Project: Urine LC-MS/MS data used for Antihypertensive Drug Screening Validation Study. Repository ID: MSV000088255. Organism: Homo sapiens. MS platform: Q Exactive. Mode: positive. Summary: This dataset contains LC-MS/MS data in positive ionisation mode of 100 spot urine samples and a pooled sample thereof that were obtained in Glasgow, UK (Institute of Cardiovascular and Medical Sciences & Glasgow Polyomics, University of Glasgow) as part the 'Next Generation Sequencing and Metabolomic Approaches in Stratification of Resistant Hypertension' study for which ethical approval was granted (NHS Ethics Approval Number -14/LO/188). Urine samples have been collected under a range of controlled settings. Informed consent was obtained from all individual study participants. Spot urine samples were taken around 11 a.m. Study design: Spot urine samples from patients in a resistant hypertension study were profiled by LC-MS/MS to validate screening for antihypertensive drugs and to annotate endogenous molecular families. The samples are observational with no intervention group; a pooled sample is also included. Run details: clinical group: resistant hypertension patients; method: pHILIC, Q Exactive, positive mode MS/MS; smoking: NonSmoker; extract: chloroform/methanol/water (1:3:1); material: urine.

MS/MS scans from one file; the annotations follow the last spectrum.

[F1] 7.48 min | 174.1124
174.1120: 26 C8H16NO3+ (precursor), 156.1019: 100 C8H14NO2+, 139.0751: 12, 138.0909: 82 C8H12NO+, 123.9636: 4, 120.0803: 4 C8H10N+, 114.0912: 4, 111.0809: 10
110.0960: 14 C7H12N+, 109.9482: 5, 109.0645: 5, 97.0648: 16 C6H9O+, 96.0809: 13 C6H10N+, 96.0444: 19, 95.0855: 15, 95.0496: 4 C6H7O+
94.0650: 8, 93.0699: 20 C7H9+, 91.0544: 8, 84.0446: 16, 82.0653: 5 C5H8N+, 81.0696: 9 C6H9+, 79.0538: 8 C6H7+, 70.0650: 13 C4H8N+
68.0497: 10 C4H6N+, 67.0546: 17 C5H7+, 55.0547: 13
[F2] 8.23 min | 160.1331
160.1331: 37 C8H18NO2+ (precursor), 143.1071: 11 C8H15O2+, 142.1234: 100 C8H16NO+, 125.0956: 25 C8H13O+, 124.1115: 28 C8H14N+, 107.0856: 11 C8H11+, 100.0755: 39, 97.1012: 44 C7H13+
83.0852: 42 C6H11+, 82.0653: 6, 79.0545: 6 C6H7+, 69.0699: 11 C5H9+, 69.0335: 7 C4H5O+, 68.0497: 7 C4H6N+, 57.0701: 6 C4H9+ from *CC(C)C, 55.0544: 79 C4H7+
55.0184: 26 C3H3O+
[F3] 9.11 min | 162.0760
144.0652: 9 C6H10NO3+, 120.0651: 70 C4H10NO3+, 102.0549: 40 C4H8NO2+, 98.0601: 8 C5H8NO+, 87.0441: 23, 76.0395: 92, 74.0601: 100 C3H8NO+, 74.0239: 8
69.0335: 6, 56.0499: 59 C3H6N+, 56.0132: 6, 53.0027: 5
[F4] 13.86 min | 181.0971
181.0965: 61 C9H13N2O2+ (precursor), 124.0751: 26 C7H10NO+, 109.0518: 5, 72.0446: 100 C3H6NO+, 56.9651: 4
[F5] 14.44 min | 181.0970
181.0965: 66 C9H13N2O2+ (precursor), 124.0762: 25 C7H10NO+, 121.9667: 6, 109.0515: 5, 81.0572: 6, 74.0966: 8, 72.0446: 100 C3H6NO+, 56.9652: 10

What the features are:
F1 (174.1124): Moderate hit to swainsonine, OC1C(O)CN2CCCC(O)C12; C8H15NO3 as [M+H]+. The formula is firmer than the structure. Compound class: Organoheterocyclic compounds > Indolizidines.
F2 (160.1331): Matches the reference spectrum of Pregabalin. Formula C8H17NO2, ion [M+H]+, structure CC(C)CC(CN)CC(=O)O. Class: Carboxylic acids and derivatives.
F3 (162.0760): Level 3: C6H11NO4 | [M+H]+ | CC(=O)NC(C(=O)O)C(C)O or isomer
F4 (181.0971): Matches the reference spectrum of pyridostigmine. Formula C9H13N2O2, ion [M]+, structure c1(OC(=O)N(C)C)ccc[n+](C)c1.
F5 (181.0970): [M]+ of pyridostigmine (C9H13N2O2); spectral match. c1cc[n+](C)cc1OC(=O)N(C)C Stereochemistry is not determined. Belongs to Organoheterocyclic compounds > Pyridines and derivatives.
